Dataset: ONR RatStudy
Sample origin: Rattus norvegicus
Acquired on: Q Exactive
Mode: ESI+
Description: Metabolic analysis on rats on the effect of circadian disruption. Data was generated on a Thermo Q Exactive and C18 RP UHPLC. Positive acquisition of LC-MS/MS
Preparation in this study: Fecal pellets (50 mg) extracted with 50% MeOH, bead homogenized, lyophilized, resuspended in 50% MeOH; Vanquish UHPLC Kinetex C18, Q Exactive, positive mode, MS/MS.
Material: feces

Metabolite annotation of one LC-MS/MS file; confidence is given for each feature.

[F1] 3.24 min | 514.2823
VERY STRONG, above 60% of base peak: 335.236 [C24H31O+]; 307.241 [C23H31+]; 126.022 [C2H8NO3S+]; 325.252 [C23H33O+]; 353.247 [C24H33O2+]; 253.195 [C19H25+]; 478.261 [C26H40NO5S+ loss of 2 H2O]
STRONG, 25-60%: 95.085 [C7H11+]; 159.117 [C12H15+]; 147.117 [C11H15+]; 157.101 [C12H13+]; 109.101 [C8H13+]; 81.070 [C6H9+]; 317.226 [C24H29+]
Which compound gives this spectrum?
Likely formula C26H43NO7S ([M+H]+, ion C26H44NO7S+). Likely class: Steroids and steroid derivatives. Estimated probability 0.96.
Ranked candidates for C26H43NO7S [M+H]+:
- CC(=CCC(=O)NCCS(=O)(=O)O)C1CCC2C3C(O)C(O)C4CC(O)CCC4(C)C3CCC12C (in silico) (20%)
- CC(C=CC(=O)NCCS(=O)(=O)O)C1CCC2C3C(O)CC4CC(O)CCC4(C)C3CC(O)C12C (in silico) (3%)
- none of these (77%)

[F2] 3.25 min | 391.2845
VERY STRONG, above 60% of base peak: 355.263 [C24H35O2+ loss of 2 H2O]
STRONG, 25-60%: 356.266
MEDIUM, 5-25%: 373.274 [C24H37O3+ loss of H2O]; 159.117 [C12H15+]; 149.023 [C8H5O3+]; 81.070 [C6H9+]; 199.148 [C15H19+]; 107.085 [C8H11+]; 95.086 [C7H11+]; 145.101 [C11H13+]; 147.117 [C11H15+]; 105.070 [C8H9+]; 213.163 [C16H21+]; 161.132 [C12H17+]
What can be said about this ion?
Ion formula C24H39O4+; adduct and structure open. Likely class: Steroids and steroid derivatives. Estimated probability 1.00.

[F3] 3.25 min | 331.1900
VERY STRONG, above 60% of base peak: 267.174 [C19H23O+ loss of CH2O2 + H2O]
STRONG, 25-60%: 285.184 [C19H25O2+ loss of CH2O2]; 331.190 [precursor]; 219.138 [C14H19O2+]; 211.112 [C15H15O+]; 255.158 [C14H23O4+ loss of C6H4]; 173.132 [C13H17+]; 237.148 [C14H21O3+ loss of C6H6O]; 95.085 [C7H11+]; 285.075; 81.070 [C6H9+]; 107.085 [C8H11+]
MEDIUM, 5-25%: 315.162; 201.127 [C14H17O+]
What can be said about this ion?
Ion formula C20H27O4+; adduct and structure open. Estimated probability 1.00.

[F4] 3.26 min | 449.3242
VERY STRONG, above 60% of base peak: 109.101 [C8H13+]; 395.295 [C27H39O2+ loss of 3 H2O]; 413.306 [C27H41O3+ loss of 2 H2O]; 95.086 [C7H11+]; 81.070 [C6H9+]
STRONG, 25-60%: 107.086 [C8H11+]; 121.101; 377.285 [C27H37O+ loss of H8O4]; 269.190; 133.101; 93.070 [C7H9+]; 99.080 [C6H11O+]; 145.101 [C11H13+]; 159.117 [C12H15+]
Best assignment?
Ion formula C27H45O5+; adduct and structure open. Likely class: Steroids and steroid derivatives. Estimated probability 1.00.

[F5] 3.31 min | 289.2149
VERY STRONG, above 60% of base peak: 189.127 [C13H17O+]
STRONG, 25-60%: 201.127 [C14H17O+ loss of C5H12O]; 207.138 [C13H19O2+ loss of C6H10]; 289.216 [precursor]; 147.117 [C11H15+]; 271.206 [C19H27O+ loss of H2O]; 93.070 [C7H9+]; 272.128; 95.086 [C7H11+]; 111.117 [C8H15+]; 229.195 [C17H25+ loss of C2H4O2]; 105.070 [C8H9+]; 119.085 [C9H11+]; 219.138 [C14H19O2+ loss of C5H10]
Annotation?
Ion formula C19H29O2+; adduct and structure open. Estimated probability 1.00.

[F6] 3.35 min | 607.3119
VERY STRONG, above 60% of base peak: 301.154 [C17H21N2O3+]
STRONG, 25-60%: 180.102 [C10H14NO2+]
MEDIUM, 5-25%: 302.157; 287.138 [C16H19N2O3+]; 303.169 [C17H23N2O3+]; 140.068 [C5H8N4O+•]; 315.133 [C17H19N2O4+]; 317.149 [C17H21N2O4+]; 166.086 [C9H12NO2+]; 124.075 [C7H10NO+]; 482.228 [C26H32N3O6+]; 257.129 [C15H17N2O2+]; 164.070 [C9H10NO2+]; 607.314 [precursor]
What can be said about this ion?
Likely formula C33H42N4O7 ([M+H]+, ion C33H43N4O7+). Likely class: Tetrapyrroles and derivatives. Estimated probability 0.94.

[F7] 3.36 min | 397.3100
VERY STRONG, above 60% of base peak: 157.101 [C12H13+]; 397.309 [precursor]; 379.300 [C27H39O+ loss of H2O]; 81.070 [C6H9+]; 109.101 [C8H13+]
STRONG, 25-60%: 159.117 [C12H15+]; 95.085 [C7H11+]; 253.194 [C19H25+]; 107.085 [C8H11+]; 252.187 [C19H24+•]; 145.101 [C11H13+]; 121.101; 211.148 [C16H19+]; 380.303
Identity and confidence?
Ion formula C27H41O2+; adduct and structure open. Likely class: Steroids and steroid derivatives. Estimated probability 1.00.

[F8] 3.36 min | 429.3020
VERY STRONG, above 60% of base peak: 411.290 [C27H39O3+ loss of H2O]; 81.070 [C6H9+]
STRONG, 25-60%: 157.101 [C12H13+]; 95.086 [C7H11+]; 109.101 [C8H13+]; 429.305; 159.117 [C12H15+]; 412.292; 107.085 [C8H11+]; 145.101 [C11H13+]; 211.148 [C16H19+]; 121.101; 93.070 [C7H9+]
MEDIUM, 5-25%: 119.085 [C9H11+]
Which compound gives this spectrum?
Level 3: related to the [M+H-H2O]+ ion of Gitoxigenin, CC12CCC(O)CC1CCC1C2CCC2(C)C(C3=CC(=O)OC3)C(O)CC12O, with +C4H8 (+56.0626 Da). That gives C27H41O4+. The scaffold is a hypothesis.

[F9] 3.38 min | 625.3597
VERY STRONG, above 60% of base peak: 344.173; 468.249 [C26H34N3O5+]
STRONG, 25-60%: 343.165 [C19H23N2O4+]; 593.334 [C33H45N4O6+ loss of CH4O]; 301.154 [C17H21N2O3+]; 469.252
MEDIUM, 5-25%: 594.337; 345.177; 166.086 [C9H12NO2+]; 329.149 [C18H21N2O4+]; 126.091 [C7H12NO+]; 164.071 [C9H10NO2+]; 180.102 [C10H14NO2+]; 83.086 [C6H11+]
What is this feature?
Likely formula C34H48N4O7 ([M+H]+, ion C34H49N4O7+). Likely class: Tetrapyrroles and derivatives. Estimated probability 0.96.

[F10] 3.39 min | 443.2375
VERY STRONG, above 60% of base peak: 443.239 [precursor]
STRONG, 25-60%: 425.228 [C24H34NaO5+ loss of H2O]
MEDIUM, 5-25%: 168.102; 353.248; 426.231; 389.270; 371.258; 95.085 [C7H11+]; 109.101 [C8H13+]; 81.070 [C6H9+]; 145.101 [C11H13+]; 121.101
WEAK, below 5%: 403.246; 107.086 [C8H11+]
Annotation?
Likely formula C24H36O6 ([M+Na]+, ion C24H36NaO6+). Estimated probability 0.95.

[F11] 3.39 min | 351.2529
VERY STRONG, above 60% of base peak: 315.231 [C21H31O2+ loss of 2 H2O]; 297.220 [C21H29O+ loss of 3 H2O]; 333.242 [C21H33O3+ loss of H2O]; 147.117 [C11H15+]
STRONG, 25-60%: 351.253 [precursor]; 107.085 [C8H11+]; 279.210; 133.101; 121.101; 159.117 [C12H15+]; 95.085 [C7H11+]; 135.117 [C10H15+]; 81.070 [C6H9+]; 145.101 [C11H13+]
What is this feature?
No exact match. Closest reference: aphidicolin, CC1(CO)C(O)CCC2(C)C1CCC1CC3CC12CCC3(O)CO ([M+H-H2O]+ 321.2424), shifted by +30.0106 (+CH2O). Ion formula C21H35O4+. The link is tentative.

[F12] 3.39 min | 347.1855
VERY STRONG, above 60% of base peak: 201.091 [C13H13O2+]; 329.174 [C20H25O4+ loss of H2O]
MEDIUM, 5-25%: 283.169 [C19H23O2+ loss of CH2O2 + H2O]; 330.178; 202.094; 347.185 [precursor]; 161.060 [C10H9O2+]; 227.107 [C15H15O2+]; 159.081 [C11H11O+]; 267.174 [C19H23O+ loss of CH4O4]; 213.091 [C14H13O2+]; 219.101 [C13H15O3+]
WEAK, below 5%: 187.112 [C13H15O+]; 284.172
Which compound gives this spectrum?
Ion formula C20H27O5+; adduct and structure open. Estimated probability 1.00.
